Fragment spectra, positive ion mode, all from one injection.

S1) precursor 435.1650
> 417.1536 : 0.53
> 361.1627 : 0.25
> 360.1564 : 0.42 (C20H24O6+•)
> 346.1428 : 0.13
> 343.1542 : 0.12 (C20H23O5+ loss of C2H4O4)
> 317.1378 : 0.18
> 285.1107 : 0.26
> 263.0906 : 0.11
> 257.1171 : 0.12 (C16H17O3+ loss of C6H10O6)
> 233.0806 : 0.78 (C13H13O4+)
> 221.0803 : 0.12 (C12H13O4+)
> 189.0905 : 0.59 (C12H13O2+)
> 181.0857 : 0.98 (C10H13O3+)
> 181.0495 : 0.34 (C9H9O4+)
> 167.0701 : 1.00 (C9H11O3+)
> 163.0752 : 0.16 (C10H11O2+)
> 161.0594 : 0.24 (C10H9O2+)
> 157.0647 : 0.17 (C11H9O+)
> 153.0547 : 0.11 (C8H9O3+)
> 151.0752 : 0.15 (C9H11O2+)
> 137.0594 : 0.13 (C8H9O2+)
> 107.0494 : 0.15 (C7H7O+)
Interpretation: Likely formula C22H26O9 ([M+H]+, ion C22H27O9+). Retention 3.4 min.

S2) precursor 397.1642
> 397.1655 : 0.63 (C23H25O6+ (precursor))
> 379.1528 : 0.14
> 354.1452 : 0.24
> 351.1215 : 0.18
> 349.1422 : 0.07
> 335.1280 : 0.08 (C21H19O4+ loss of C2H6O2)
> 321.1116 : 0.07
> 308.1032 : 0.08
> 307.0958 : 0.10
> 273.1121 : 0.98 (C16H17O4+ loss of C7H8O2)
> 243.1006 : 0.24
> 225.0914 : 0.13 (C15H13O2+ loss of C8H12O4)
> 215.1069 : 0.08 (C14H15O2+ loss of C9H10O4)
> 213.0909 : 0.30 (C14H13O2+ loss of C9H12O4)
> 199.0750 : 0.09 (C13H11O2+ loss of C10H14O4)
> 198.0676 : 0.10 (C13H10O2+•)
> 197.0960 : 0.08 (C14H13O+)
> 191.0702 : 0.07 (C11H11O3+)
> 187.0756 : 0.09 (C12H11O2+)
> 161.0594 : 0.11 (C10H9O2+)
> 151.0751 : 0.16 (C9H11O2+)
> 137.0598 : 1.00 (C8H9O2+)
Interpretation: The ion is C23H25O6+. Retention 3.5 min.

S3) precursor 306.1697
> 306.1697 : 1.00 (C17H24NO4+ (precursor))
> 220.1330 : 0.16 (C13H18NO2+ loss of C4H6O2)
> 208.0969 : 0.47 (C11H14NO3+ loss of C6H10O)
> 140.0627 : 0.05
> 122.0601 : 0.43 (C7H8NO+ loss of C10H16O3)
> 99.9994 : 0.05
> 88.9101 : 0.05
> 87.0445 : 0.19 (C4H7O2+)
> 86.1003 : 0.04
Interpretation: Tentative composition C17H24NO4+. Retention 3.4 min.

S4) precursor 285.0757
> 285.0754 : 0.51 (C16H13O5+ (precursor))
> 258.0839 : 0.03
> 257.0805 : 0.60 (C15H13O4+ loss of CO)
> 253.0854 : 0.02
> 241.0856 : 0.02 (C15H13O3+ loss of CO2)
> 230.0892 : 0.06
> 229.0857 : 1.00 (C14H13O3+ loss of C2O2)
> 213.0907 : 0.02
> 211.0751 : 0.03 (C14H11O2+ loss of C2H2O3)
> 181.0646 : 0.02
> 167.0338 : 0.05 (C8H7O4+ loss of C8H6O)
> 164.0423 : 0.03
> 163.0388 : 0.71 (C9H7O3+ loss of C7H6O2)
> 135.0442 : 0.03
Interpretation: C16H12O5, [M+H]+: Prunetin or an isomer (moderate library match). COc1cc(O)c2c(=O)c(-c3ccc(O)cc3)coc2c1. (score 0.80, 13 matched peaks). Retention 3.2 min.

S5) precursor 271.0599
> 271.0601 : 0.47 (C15H11O5+ (precursor))
> 243.0650 : 0.49 (C14H11O4+ loss of CO)
> 229.0746 : 0.08
> 221.0599 : 0.11
> 216.0729 : 0.07
> 215.0698 : 0.87 (C13H11O3+ loss of C2O2)
> 212.1647 : 0.12
> 211.0751 : 0.42
> 197.0595 : 0.08 (C13H9O2+ loss of C2H2O3)
> 193.0651 : 0.15 (C14H9O+ loss of CH2O4)
> 183.0806 : 0.32 (C13H11O+ loss of C2O4)
> 181.0645 : 0.07 (C13H9O+ loss of C2H2O4)
> 165.0697 : 0.35 (C13H9+ loss of C2H2O5)
> 165.0184 : 0.08 (C8H5O4+ loss of C7H6O)
> 155.0856 : 0.11 (C12H11+ loss of C3O5)
> 153.0698 : 0.09 (C12H9+ loss of C3H2O5)
> 149.0233 : 1.00 (C8H5O3+ loss of C7H6O2)
> 137.0595 : 0.09
> 128.0818 : 0.19
> 119.0492 : 0.11 (C8H7O+ loss of C7H4O4)
> 115.0369 : 0.06
> 91.0549 : 0.12 (C7H7+ loss of C8H4O5)
Interpretation: The ion is C15H11O5+. Retention 3.3 min.

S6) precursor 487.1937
> 487.1931 : 1.00 (C24H32NaO9+ (precursor))
> 457.1832 : 0.02 (C23H30NaO8+ loss of CH2O)
> 412.1487 : 0.21 (C21H25NaO7+•)
> 397.1255 : 0.03 (C20H22NaO7+ loss of C4H10O2)
> 394.1343 : 0.03
> 390.3170 : 0.01
> 382.1390 : 0.02 (C20H23NaO6+•)
> 307.7061 : 0.01
> 293.2173 : 0.01
> 220.0926 : 0.02
> 159.0412 : 0.02 (C8H8NaO2+)
Interpretation: Likely formula C24H32O9 ([M+Na]+, ion C24H32NaO9+). Class: 2-arylbenzofuran flavonoids. Retention 3.4 min.
Structure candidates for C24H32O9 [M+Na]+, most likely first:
- COc1cc(C2Oc3c(OC)cc(CCCO)cc3C2CO)cc(OC)c1OC(CO)CO 0.49
- COc1cc(CC=Cc2cc(OC)c(OCC(O)CO)c(OC)c2)ccc1OCC(O)CO 0.06
- COc1cc(C2Oc3c(OC)cc(CCCO)cc3C2CO)cc(CO)c1OC(CO)CO 0.04
- other 0.41

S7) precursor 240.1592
> 240.1593 : 0.49 (C13H22NO3+ (precursor))
> 223.1523 : 0.07
> 222.1487 : 1.00 (C13H20NO2+ loss of H2O)
> 204.1380 : 0.02
> 194.1539 : 0.35 (C12H20NO+ loss of CH2O2)
> 166.1226 : 0.03
> 166.0862 : 0.12 (C9H12NO2+ loss of C4H10O)
> 155.1256 : 0.03
> 154.1225 : 0.82 (C9H16NO+ loss of C4H6O2)
> 152.1068 : 0.02
> 138.0909 : 0.02
> 137.0962 : 0.06 (C9H13O+ loss of C4H9NO2)
> 119.0856 : 0.04
> 109.1015 : 0.05 (C8H13+ loss of C5H9NO3)
> 98.0603 : 0.07 (C5H8NO+ loss of C8H14O2)
> 95.0857 : 0.02
> 87.0446 : 0.22 (C4H7O2+ loss of C9H15NO)
> 86.0606 : 0.20 (C4H8NO+ loss of C9H14O2)
> 84.0449 : 0.14 (C4H6NO+ loss of C9H16O2)
> 69.0342 : 0.04
Interpretation: The ion is C13H22NO3+. Retention 3.6 min.

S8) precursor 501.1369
> 501.1351 : 1.00 (C23H26NaO11+ (precursor))
> 486.0513 : 0.03
> 457.1469 : 0.05 (C22H26NaO9+ loss of CO2)
> 423.8801 : 0.03
> 217.0466 : 0.12 (C10H10NaO4+)
> 192.0392 : 0.06 (C8H9NaO4+•)
> 185.0415 : 0.13 (C6H10NaO5+)
> 145.0261 : 0.15 (C7H6NaO2+)
> 138.8448 : 0.02
> 123.0441 : 0.16 (C7H7O2+)
> 100.8549 : 0.02
Interpretation: Likely formula C23H26O11 ([M+Na]+, ion C23H26NaO11+). Class: Organooxygen compounds. Retention 3.2 min.
Structure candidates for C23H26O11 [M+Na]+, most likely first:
- COc1cc(C=CC(=O)OCc2ccc(OC3OC(CO)C(O)C(O)C3O)c(O)c2)ccc1O (in silico) 0.11
- other 0.89

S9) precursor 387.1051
> 387.1026 : 0.21 (C18H20NaO8+ (precursor))
> 355.1543 : 0.07
> 203.0698 : 0.08 (C12H11O3+ loss of C6H9NaO5)
> 193.0857 : 0.10 (C11H13O3+ loss of C7H7NaO5)
> 193.0455 : 0.07
> 192.0392 : 1.00 (C8H9NaO4+•)
> 181.0847 : 0.02
> 181.0502 : 0.03
> 177.0159 : 0.06 (C7H6NaO4+)
> 167.0704 : 0.15 (C9H11O3+)
> 163.0752 : 0.07 (C10H11O2+)
> 161.0596 : 0.04
> 151.0753 : 0.04 (C9H11O2+)
> 145.0648 : 0.03
> 133.0647 : 0.04
Interpretation: Likely formula C18H20O8 ([M+Na]+, ion C18H20NaO8+). Retention 3.2 min.

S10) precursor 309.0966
> 291.1594 : 0.04
> 278.0907 : 0.03
> 277.0862 : 0.15
> 251.1230 : 0.03
> 249.0930 : 0.05
> 245.0461 : 0.03
> 165.0543 : 0.03
> 156.0267 : 0.03
> 148.0471 : 0.06
> 147.9389 : 0.02
> 147.0440 : 1.00 (C9H7O2+ loss of C6H10O5)
> 137.0964 : 0.02
> 127.0393 : 0.03
> 119.0494 : 0.04 (C8H7O+ loss of C7H10O6)
> 107.0857 : 0.03
> 99.0446 : 0.03
> 97.0287 : 0.16 (C5H5O2+)
> 95.0859 : 0.02
> 85.0289 : 0.03
> 81.0340 : 0.03
> 70.0658 : 0.03
> 69.0342 : 0.06 (C4H5O+)
Interpretation: The ion is C15H17O7+. Retention 3.4 min.

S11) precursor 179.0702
> 179.0702 : 0.46 (C10H11O3+ (precursor))
> 175.0280 : 0.09
> 161.0958 : 0.09
> 161.0596 : 0.35 (C10H9O2+ loss of H2O)
> 155.9750 : 0.08
> 151.0754 : 0.09 (C9H11O2+ loss of CO)
> 148.0475 : 0.05
> 147.0439 : 1.00 (C9H7O2+ loss of CH4O)
> 137.0960 : 0.06
> 137.0595 : 0.09 (C8H9O2+ loss of C2H2O)
> 133.1013 : 0.17
> 133.0644 : 0.13 (C9H9O+ loss of CH2O2)
> 128.9507 : 0.05
> 123.0444 : 0.06 (C7H7O2+ loss of C3H4O)
> 119.0856 : 0.08
> 119.0493 : 0.54 (C8H7O+ loss of C2H4O2)
> 116.0023 : 0.06
> 105.0701 : 0.14 (C8H9+ loss of C2H2O3)
> 97.9916 : 0.06
> 91.0547 : 0.28 (C7H7+ loss of C3H4O3)
> 56.9655 : 0.21
> 55.0187 : 0.17 (C3H3O+ loss of C7H8O2)
Interpretation: Tentative: Coniferyl aldehyde (C10H10O3, [M+H]+), COc1cc(C=CC=O)ccc1O, or a close isomer. Compound class: Benzenoids / Phenols. Retention 3.4 min.

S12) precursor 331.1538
> 331.1531 : 0.08 (C19H23O5+ (precursor))
> 313.1440 : 0.09 (C19H21O4+ loss of H2O)
> 287.1274 : 0.31 (C17H19O4+ loss of C2H4O)
> 285.1112 : 0.15
> 255.1016 : 0.28 (C16H15O3+ loss of C3H8O2)
> 253.1227 : 0.13 (C17H17O2+ loss of C2H6O3)
> 253.0854 : 0.14 (C16H13O3+ loss of C3H10O2)
> 227.1062 : 0.32 (C15H15O2+ loss of C4H8O3)
> 225.0909 : 0.07 (C15H13O2+ loss of C4H10O3)
> 223.0751 : 0.11
> 221.0963 : 0.08 (C16H13O+ loss of C3H10O4)
> 195.0804 : 0.17 (C14H11O+ loss of C5H12O4)
> 189.0908 : 0.32 (C12H13O2+ loss of C7H10O3)
> 163.0754 : 0.24 (C10H11O2+ loss of C9H12O3)
> 161.0598 : 0.12 (C10H9O2+ loss of C9H14O3)
> 157.0652 : 0.12 (C11H9O+ loss of C8H14O4)
> 151.0754 : 1.00 (C9H11O2+ loss of C10H12O3)
> 149.0599 : 0.16 (C9H9O2+ loss of C10H14O3)
> 137.0597 : 0.63 (C8H9O2+ loss of C11H14O3)
> 129.0702 : 0.09 (C10H9+)
> 119.0495 : 0.11 (C8H7O+)
> 91.0550 : 0.10 (C7H7+)
Interpretation: Likely formula C19H22O5 ([M+H]+, ion C19H23O5+). Retention 3.6 min.

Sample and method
Acquired on: Q Exactive
Run type: blank
Method: C18 reverse phase, positive mode, Q Exactive
Study: ONR Primary - Stool and Plasma
